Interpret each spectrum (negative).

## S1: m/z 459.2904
107.050:30.4 (C7H7O-),163.113:100.0 (C11H15O-),164.116:5.6,283.170:24.4 (C19H23O2-),284.174:2.6,295.170:13.5 (C20H23O2-),459.290:69.5 (precursor)
Call: Ion C31H39O3-, likely [M-H]- of C31H40O3; structure open. Likely class: Benzene and substituted derivatives. Confidence 1.00. Energy setting: 27.5.
Candidates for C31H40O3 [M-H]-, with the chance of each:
- Cc1cc(Cc2cc(C)cc(C(C)(C)C)c2O)c(O)c(Cc2cc(C)cc(C(C)(C)C)c2O)c1: 48%
- CCCCc1cc(C)cc(Cc2cc(C)cc(Cc3cc(C)cc(CCCC)c3O)c2O)c1O: 5%
- something else: 47%

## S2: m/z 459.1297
59.014:18.6 (C2H3O2-),121.030:3.0,122.037:100.0 (C7H6O2-•),123.040:2.1,123.045:2.2,135.045:2.2,147.045:7.4 (C9H7O2-),165.056:13.9 (C9H9O3-),177.056:4.0 (C10H9O3-),415.140:8.4 (C22H23O8- (loss of CO2))
Call: Tentative composition C23H23O10-. Confidence 0.87. Energy setting: 27.5.

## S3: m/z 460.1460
59.014:8.1 (C2H3O2-),61.988:24.0,123.009:2.3,124.017:4.8,125.024:80.4 (C6H5O3-),133.030:4.6 (C8H5O2-),147.045:5.1 (C9H7O2-),161.024:17.7 (C9H5O3-),167.108:5.2 (C10H15O2-),168.006:9.5,169.014:100.0 (C7H5O5-),313.056:3.9,397.150:11.7
Call: Tentative composition C19H26NO12-. Confidence 0.81. Energy setting: 27.5.

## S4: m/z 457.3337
59.014:1.3 (C2H3O2-),61.988:1.5,97.066:1.4 (C6H9O-),111.082:1.9 (C7H11O-),189.128:7.0 (C13H17O-),191.144:14.7 (C13H19O-),265.181:1.5 (C16H25O3-),357.074:0.9,421.312:1.4 (C29H41O2- (loss of 2 H2O)),423.328:1.2,437.305:1.2,439.322:9.6 (C29H43O3- (loss of H2O)),440.326:1.4,457.331:100.0 (precursor)
Call: The ion is C29H45O4-. Confidence 0.94. Energy setting: 27.5.

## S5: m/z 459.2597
59.014:100.0 (C2H3O2-),61.988:2.8,71.014:6.6 (C3H3O2-),73.029:2.1,85.030:3.0,101.024:4.5 (C4H5O3-),113.025:2.7,161.025:2.9,161.045:6.7 (C6H9O5-),191.055:2.0,399.239:6.6 (C21H35O7- (loss of C2H4O2))
Call: The ion is C23H39O9-. Confidence 0.93. Energy setting: 27.5.

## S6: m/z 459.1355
73.029:46.4 (C3H5O2-),99.009:4.5 (C4H3O3-),116.928:3.0,117.019:100.0 (C4H5O4-),191.057:2.4
Call: Tentative composition C16H27O15-. Confidence 0.76. Energy setting: 27.5.

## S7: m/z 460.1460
59.014:8.1 (C2H3O2-),61.988:24.0,123.009:2.3,124.017:4.8,125.024:80.4 (C6H5O3-),133.030:4.6 (C8H5O2-),147.045:5.1 (C9H7O2-),161.024:17.7 (C9H5O3-),167.108:5.2 (C10H15O2-),168.006:9.5,169.014:100.0 (C7H5O5-),313.056:3.9,397.150:11.7
Call: Tentative composition C19H26NO12-. Confidence 0.81. Energy setting: 27.5.

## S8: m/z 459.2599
59.014:100.0 (C2H3O2-),61.988:2.8,71.014:6.0 (C3H3O2-),101.024:2.8,113.024:2.3,161.045:4.3 (C6H9O5-),399.238:4.9 (C21H35O7- (loss of C2H4O2))
Call: The ion is C23H39O9-. Confidence 0.93. Energy setting: 27.5.

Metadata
Organism listed for the study: Nyssa sinensis
MS platform: Q Exactive
Study: Reference metabolome of Nyssa sinensis, several tissues, redundant spectra removed
